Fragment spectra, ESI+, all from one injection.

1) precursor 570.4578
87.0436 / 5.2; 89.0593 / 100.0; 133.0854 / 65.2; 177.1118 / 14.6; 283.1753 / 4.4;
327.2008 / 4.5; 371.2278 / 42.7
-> C29H64NO9+; most likely C29H60O9 as [M+NH4]+. No structure assigned. Class: Organooxygen compounds. Confidence 0.95. Elutes at 590 s.
Possible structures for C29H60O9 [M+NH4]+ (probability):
- CCCCCCCCCCCC(C)OCCOCCOCCOCCOCCOCCOCCOCCO: 0.26
- CCCCCCCCCCCCCOCCOCCOCCOCCOCCOCCOCCOCCO: 0.14
- CCCCCCCCCCC(CC)OCCOCCOCCOCCOCCOCCOCCOCCO (in silico): 0.04
- CCCCCCC(CCCCCC)OCCOCCOCCOCCOCCOCCOCCOCCO (in silico): 0.03
- not listed: 0.53

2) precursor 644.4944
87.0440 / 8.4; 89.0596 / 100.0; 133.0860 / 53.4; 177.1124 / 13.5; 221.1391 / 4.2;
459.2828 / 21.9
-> C32H70NO11+; most likely C32H66O11 as [M+NH4]+. No structure assigned. Class: Organooxygen compounds. Confidence 0.90. Elutes at 597 s.
Possible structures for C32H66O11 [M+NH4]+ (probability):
- CCCCCCCCCCCCOCCOCCOCCOCCOCCOCCOCCOCCOCCOCCO: 0.37
- CC(C)CC(C)CC(CC(C)C)OCCOCCOCCOCCOCCOCCOCCOCCOCCOCCO: 0.06
- CCCCCCCCCCC(C)OCCOCCOCCOCCOCCOCCOCCOCCOCCOCCO (in silico): 0.04
- not listed: 0.53

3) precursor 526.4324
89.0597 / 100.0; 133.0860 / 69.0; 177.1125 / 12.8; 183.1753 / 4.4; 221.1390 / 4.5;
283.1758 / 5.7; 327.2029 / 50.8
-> C27H60NO8+; most likely C27H56O8 as [M+NH4]+. No structure assigned. Class: Organooxygen compounds. Confidence 0.99. Elutes at 581 s.
Possible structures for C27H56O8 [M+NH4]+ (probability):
- CCCCCCCCCCCCCOCCOCCOCCOCCOCCOCCOCCO: 0.19
- CCCCCCCCCCCC(C)OCCOCCOCCOCCOCCOCCOCCO (in silico): 0.10
- not listed: 0.71

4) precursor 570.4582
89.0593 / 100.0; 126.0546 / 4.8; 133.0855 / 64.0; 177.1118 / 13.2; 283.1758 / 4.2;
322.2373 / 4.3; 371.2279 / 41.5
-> Peaks explained: 371.2279 C16H35O9+, 133.0855 C6H13O3+, 89.0593 C4H9O2+. C29H64NO9+; most likely C29H60O9 as [M+NH4]+. No structure assigned. Class: Organooxygen compounds. Confidence 0.95. Elutes at 581 s.
Possible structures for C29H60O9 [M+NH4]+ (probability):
- CCCCCCCCCCCC(C)OCCOCCOCCOCCOCCOCCOCCOCCO: 0.26
- CCCCCCCCCCCCCOCCOCCOCCOCCOCCOCCOCCOCCO: 0.14
- CCCCCCCCCCC(CC)OCCOCCOCCOCCOCCOCCOCCOCCO (in silico): 0.04
- CCCCCCC(CCCCCC)OCCOCCOCCOCCOCCOCCOCCOCCO (in silico): 0.03
- not listed: 0.53

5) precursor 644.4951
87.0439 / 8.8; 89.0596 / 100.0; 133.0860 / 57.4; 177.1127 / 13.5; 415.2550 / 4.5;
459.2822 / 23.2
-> Fragment formulas: 177.1127 C8H17O4+, 133.0860 C6H13O3+, 89.0596 C4H9O2+, 87.0439 C4H7O2+. C32H70NO11+; most likely C32H66O11 as [M+NH4]+. No structure assigned. Class: Organooxygen compounds. Confidence 0.90. Elutes at 587 s.
Possible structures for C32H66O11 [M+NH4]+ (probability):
- CCCCCCCCCCCCOCCOCCOCCOCCOCCOCCOCCOCCOCCOCCO: 0.37
- CC(C)CC(C)CC(CC(C)C)OCCOCCOCCOCCOCCOCCOCCOCCOCCOCCO: 0.06
- CCCCCCCCCCC(C)OCCOCCOCCOCCOCCOCCOCCOCCOCCOCCO (in silico): 0.04
- not listed: 0.53

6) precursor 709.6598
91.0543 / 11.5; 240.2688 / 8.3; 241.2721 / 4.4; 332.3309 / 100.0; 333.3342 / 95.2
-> Unassigned. Elutes at 583 s.

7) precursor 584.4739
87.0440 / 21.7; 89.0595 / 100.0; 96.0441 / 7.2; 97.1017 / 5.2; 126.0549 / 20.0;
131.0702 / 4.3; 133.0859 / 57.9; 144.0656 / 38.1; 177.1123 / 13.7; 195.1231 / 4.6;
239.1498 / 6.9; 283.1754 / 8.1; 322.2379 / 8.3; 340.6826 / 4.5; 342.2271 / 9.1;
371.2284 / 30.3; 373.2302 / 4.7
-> Main product ions: 371.2284 C16H35O9+, 133.0859 C6H13O3+, 89.0595 C4H9O2+. Composition C30H66NO9+; not identified further. Class: Organooxygen compounds. Confidence 0.97. Elutes at 595 s.

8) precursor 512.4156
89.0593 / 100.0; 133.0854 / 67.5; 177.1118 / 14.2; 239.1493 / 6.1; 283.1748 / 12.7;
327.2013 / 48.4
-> Peaks explained: 133.0854 C6H13O3+, 89.0593 C4H9O2+. C26H58NO8+; most likely C26H54O8 as [M+NH4]+. No structure assigned. Class: Organooxygen compounds. Confidence 0.96. Elutes at 597 s.
Possible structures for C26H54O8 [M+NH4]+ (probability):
- Dodecylheptaglycol, CCCCCCCCCCCCOCCOCCOCCOCCOCCOCCOCCO: 0.30
- CCCCCCCCCCC(C)OCCOCCOCCOCCOCCOCCOCCO (in silico): 0.05
- not listed: 0.65

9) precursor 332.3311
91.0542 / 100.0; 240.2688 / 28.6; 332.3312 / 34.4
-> [M]+ of C23H42N: Benzyl-dimethyl-tetradecylammonium, CCCCCCCCCCCCCC[N+](C)(C)Cc1ccccc1, or an isomer much like it. Class: Benzene and substituted derivatives. Confidence 0.97. Elutes at 601 s.
Possible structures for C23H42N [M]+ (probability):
- Benzyl-dimethyl-tetradecylammonium, CCCCCCCCCCCCCC[N+](C)(C)Cc1ccccc1: 0.97
- not listed: 0.03

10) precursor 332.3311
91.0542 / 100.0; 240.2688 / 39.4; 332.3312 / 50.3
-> [M]+ of C23H42N: Benzyl-dimethyl-tetradecylammonium, CCCCCCCCCCCCCC[N+](C)(C)Cc1ccccc1, or an isomer much like it. Class: Benzene and substituted derivatives. Confidence 0.97. Elutes at 582 s.
Possible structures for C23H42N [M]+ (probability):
- Benzyl-dimethyl-tetradecylammonium, CCCCCCCCCCCCCC[N+](C)(C)Cc1ccccc1: 0.97
- not listed: 0.03

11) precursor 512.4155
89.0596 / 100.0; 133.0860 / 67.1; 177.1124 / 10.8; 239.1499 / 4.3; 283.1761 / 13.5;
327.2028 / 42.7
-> Assigned ions: 133.0860 C6H13O3+, 89.0596 C4H9O2+. C26H58NO8+; most likely C26H54O8 as [M+NH4]+. No structure assigned. Class: Organooxygen compounds. Confidence 0.96. Elutes at 584 s.
Possible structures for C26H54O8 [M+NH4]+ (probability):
- Dodecylheptaglycol, CCCCCCCCCCCCOCCOCCOCCOCCOCCOCCOCCO: 0.30
- CCCCCCCCCCC(C)OCCOCCOCCOCCOCCOCCOCCO (in silico): 0.05
- not listed: 0.65

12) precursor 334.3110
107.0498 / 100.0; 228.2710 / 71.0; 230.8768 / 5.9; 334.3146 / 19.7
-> Composition C22H40NO+; not identified further. Confidence 0.96. Elutes at 575 s.

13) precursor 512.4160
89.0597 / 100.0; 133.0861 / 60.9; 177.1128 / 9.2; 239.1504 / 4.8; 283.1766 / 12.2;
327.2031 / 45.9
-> C26H58NO8+; most likely C26H54O8 as [M+NH4]+. No structure assigned. Class: Organooxygen compounds. Confidence 0.96. Elutes at 592 s.
Possible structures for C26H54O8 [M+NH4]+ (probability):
- Dodecylheptaglycol, CCCCCCCCCCCCOCCOCCOCCOCCOCCOCCOCCO: 0.30
- CCCCCCCCCCC(C)OCCOCCOCCOCCOCCOCCOCCO (in silico): 0.05
- not listed: 0.65

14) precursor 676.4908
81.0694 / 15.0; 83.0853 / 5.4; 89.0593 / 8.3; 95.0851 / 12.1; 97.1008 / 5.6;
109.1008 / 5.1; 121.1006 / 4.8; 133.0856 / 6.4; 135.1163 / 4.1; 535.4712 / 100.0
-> Level 3: PE 31:1 | C36H70NO8P | [M+H]+. Only the total of carbons and double bonds is known. Elutes at 601 s.

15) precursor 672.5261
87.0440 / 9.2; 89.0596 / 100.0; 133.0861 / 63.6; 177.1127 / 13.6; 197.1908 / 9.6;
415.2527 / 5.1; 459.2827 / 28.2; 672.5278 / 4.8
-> C34H74NO11+; most likely C34H70O11 as [M+NH4]+. No structure assigned. Class: Organooxygen compounds. Confidence 0.92. Elutes at 593 s.
Possible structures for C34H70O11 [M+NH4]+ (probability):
- CCCCCCCCCCCCCCOCCOCCOCCOCCOCCOCCOCCOCCOCCOCCO: 0.28
- CCCCCCCCCCCCC(C)OCCOCCOCCOCCOCCOCCOCCOCCOCCOCCO (in silico): 0.05
- not listed: 0.67

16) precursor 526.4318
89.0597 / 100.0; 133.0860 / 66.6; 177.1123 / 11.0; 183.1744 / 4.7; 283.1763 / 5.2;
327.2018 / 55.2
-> Assigned ions: 327.2018 C14H31O8+, 183.1744 C12H23O+. C27H60NO8+; most likely C27H56O8 as [M+NH4]+. No structure assigned. Class: Organooxygen compounds. Confidence 0.99. Elutes at 577 s.
Possible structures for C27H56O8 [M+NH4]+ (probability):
- CCCCCCCCCCCCCOCCOCCOCCOCCOCCOCCOCCO: 0.19
- CCCCCCCCCCCC(C)OCCOCCOCCOCCOCCOCCOCCO (in silico): 0.10
- not listed: 0.71

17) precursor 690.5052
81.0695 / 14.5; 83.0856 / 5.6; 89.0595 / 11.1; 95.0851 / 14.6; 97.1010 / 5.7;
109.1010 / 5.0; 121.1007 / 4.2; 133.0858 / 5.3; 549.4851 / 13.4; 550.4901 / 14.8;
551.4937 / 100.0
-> Fragments: 95.0851 C7H11+, 81.0695 C6H9+. Composition C37H73NO8P+; not identified further. Class: Glycerophospholipids. Confidence 0.99. Elutes at 588 s.

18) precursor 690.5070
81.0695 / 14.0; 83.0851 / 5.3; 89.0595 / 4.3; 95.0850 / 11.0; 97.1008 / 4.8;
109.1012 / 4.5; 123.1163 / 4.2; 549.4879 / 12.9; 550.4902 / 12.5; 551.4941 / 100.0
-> Composition C37H73NO8P+; not identified further. Class: Glycerophospholipids. Confidence 0.99. Elutes at 603 s.

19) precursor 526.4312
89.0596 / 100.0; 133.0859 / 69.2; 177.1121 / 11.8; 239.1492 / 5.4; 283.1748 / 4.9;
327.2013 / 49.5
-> Main product ions: 327.2013 C14H31O8+, 283.1748 C12H27O7+, 239.1492 C10H23O6+. C27H60NO8+; most likely C27H56O8 as [M+NH4]+. No structure assigned. Class: Organooxygen compounds. Confidence 0.99. Elutes at 591 s.
Possible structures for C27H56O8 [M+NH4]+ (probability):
- CCCCCCCCCCCCCOCCOCCOCCOCCOCCOCCOCCO: 0.19
- CCCCCCCCCCCC(C)OCCOCCOCCOCCOCCOCCOCCO (in silico): 0.10
- not listed: 0.71

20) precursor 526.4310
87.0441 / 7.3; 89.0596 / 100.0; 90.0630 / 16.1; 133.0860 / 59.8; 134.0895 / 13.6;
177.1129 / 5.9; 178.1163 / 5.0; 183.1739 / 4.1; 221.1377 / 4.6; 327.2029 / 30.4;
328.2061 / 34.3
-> C27H60NO8+; most likely C27H56O8 as [M+NH4]+. No structure assigned. Class: Organooxygen compounds. Confidence 0.92. Elutes at 586 s.
Possible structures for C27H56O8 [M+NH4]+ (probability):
- CCCCCCCCCCCCCOCCOCCOCCOCCOCCOCCOCCO: 0.18
- CCCCCCCCCCCC(C)OCCOCCOCCOCCOCCOCCOCCO (in silico): 0.06
- not listed: 0.76

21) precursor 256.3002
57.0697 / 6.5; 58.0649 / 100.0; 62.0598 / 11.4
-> Composition C17H38N+; not identified further. Class: Organonitrogen compounds. Confidence 1.00. Elutes at 588 s.
Possible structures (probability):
- Trimethyltetradecylammonium, CCCCCCCCCCCCCC[N+](C)(C)C as [M]+: 0.25
- N,N-dimethylpentadecan-1-amine, CCCCCCCCCCCCCCCN(C)C as [M+H]+: 0.03
- not listed: 0.72

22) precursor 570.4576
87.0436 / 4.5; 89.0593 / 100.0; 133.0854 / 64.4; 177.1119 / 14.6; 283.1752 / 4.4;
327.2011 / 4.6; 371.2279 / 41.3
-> C29H64NO9+; most likely C29H60O9 as [M+NH4]+. No structure assigned. Class: Organooxygen compounds. Confidence 0.96. Elutes at 602 s.
Possible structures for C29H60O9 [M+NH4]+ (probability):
- CCCCCCCCCCCC(C)OCCOCCOCCOCCOCCOCCOCCOCCO: 0.26
- CCCCCCCCCCCCCOCCOCCOCCOCCOCCOCCOCCOCCO: 0.14
- CCCCCCCCCCC(CC)OCCOCCOCCOCCOCCOCCOCCOCCO (in silico): 0.04
- CCCCCCC(CCCCCC)OCCOCCOCCOCCOCCOCCOCCOCCO (in silico): 0.03
- not listed: 0.53

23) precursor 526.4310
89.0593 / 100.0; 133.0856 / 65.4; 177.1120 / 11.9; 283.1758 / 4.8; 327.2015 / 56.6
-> Fragment formulas: 327.2015 C14H31O8+, 283.1758 C12H27O7+. C27H60NO8+; most likely C27H56O8 as [M+NH4]+. No structure assigned. Class: Organooxygen compounds. Confidence 0.99. Elutes at 602 s.
Possible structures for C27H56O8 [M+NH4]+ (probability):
- CCCCCCCCCCCCCOCCOCCOCCOCCOCCOCCOCCO: 0.19
- CCCCCCCCCCCC(C)OCCOCCOCCOCCOCCOCCOCCO (in silico): 0.10
- not listed: 0.71

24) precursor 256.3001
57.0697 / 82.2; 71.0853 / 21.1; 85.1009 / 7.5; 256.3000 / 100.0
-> Composition C17H38N+; not identified further. Class: Organonitrogen compounds. Confidence 1.00. Elutes at 582 s.

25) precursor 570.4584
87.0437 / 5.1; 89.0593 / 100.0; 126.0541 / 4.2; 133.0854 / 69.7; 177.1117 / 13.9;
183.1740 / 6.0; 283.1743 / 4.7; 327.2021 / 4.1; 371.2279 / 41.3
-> C29H64NO9+; most likely C29H60O9 as [M+NH4]+. No structure assigned. Class: Organooxygen compounds. Confidence 0.95. Elutes at 576 s.
Possible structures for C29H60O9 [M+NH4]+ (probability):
- CCCCCCCCCCCC(C)OCCOCCOCCOCCOCCOCCOCCOCCO: 0.26
- CCCCCCCCCCCCCOCCOCCOCCOCCOCCOCCOCCOCCO: 0.14
- CCCCCCCCCCC(CC)OCCOCCOCCOCCOCCOCCOCCOCCO (in silico): 0.04
- CCCCCCC(CCCCCC)OCCOCCOCCOCCOCCOCCOCCOCCO (in silico): 0.03
- not listed: 0.53

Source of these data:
Organism: Burkholderia
Mass spectrometer: Orbitrap ID-X
Preparation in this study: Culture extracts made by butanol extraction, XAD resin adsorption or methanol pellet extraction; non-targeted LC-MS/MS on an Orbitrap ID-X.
Extract: butanol
Genotype: empty vector control
Method: Orbitrap ID-X LC-MS/MS
Title: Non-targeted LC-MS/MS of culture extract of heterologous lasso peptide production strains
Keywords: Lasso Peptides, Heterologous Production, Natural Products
